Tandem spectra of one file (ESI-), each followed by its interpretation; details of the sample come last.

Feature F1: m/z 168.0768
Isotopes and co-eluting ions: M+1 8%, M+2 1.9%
168.077 100 C7H10N3O2- precursor
151.050 38 C7H7N2O2- loss of NH3
72.007 9 C2H2NO2- loss of C5H8N2
98.005 5
93.044 3 C5H5N2- loss of C2H5NO2
125.017 3
152.053 2
78.957 2
150.066 2 C7H8N3O- loss of H2O
123.055 1
Ion formula C7H10N3O2-; adduct and structure open. Class: Carboxylic acids and derivatives. Estimated probability 1.00. Eluted at 103 s. Collision energy 30.

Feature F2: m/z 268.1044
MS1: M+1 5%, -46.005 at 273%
132.065 100 C5H10NO3- loss of C4H8O5
222.098 49 C8H16NO6- loss of CH2O2
89.023 38 C3H5O3- loss of C6H13NO5
59.012 31 C2H3O2-
136.006 12
118.049 11 C4H8NO3- loss of C5H10O5
144.066 9 C6H10NO3- loss of C3H8O5
71.012 5 C3H3O2- loss of C6H15NO6
156.066 4 C7H10NO3- loss of C2H8O5
114.054 4
Ion formula C9H18NO8-; adduct and structure open. Another ion of the same compound would help confirm this. Estimated probability 0.93. Eluted at 104 s. Collision energy 30.

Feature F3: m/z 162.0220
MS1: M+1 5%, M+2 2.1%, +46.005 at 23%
162.021 100 C5H8NO3S- precursor
73.028 56 C3H5O2- loss of C2H3NOS
59.012 54 C2H3O2- loss of C3H5NOS
71.012 32 C3H3O2- loss of C2H5NOS
85.028 24 C4H5O2- loss of CH3NOS
70.028 23 C3H4NO- loss of C2H4O2S
113.023 21 C5H5O3- loss of H3NS
101.023 17 C4H5O3- loss of CH3NS
89.023 13 C3H5O3- loss of C2H3NS
119.049 12
Tentative composition C5H8NO3S-. Another ion of the same compound would help confirm this. Estimated probability 0.66. Eluted at 106 s. Collision energy 30.

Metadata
Sample origin: Mus musculus
Instrument: Thermo Q Exactive Orbitrap
Treatment: unilateral ischemia-reperfusion (UIR)
Material: kidney
Method: negative mode
Time: day 21 after surgery
Strain: C57BL/6
Sample: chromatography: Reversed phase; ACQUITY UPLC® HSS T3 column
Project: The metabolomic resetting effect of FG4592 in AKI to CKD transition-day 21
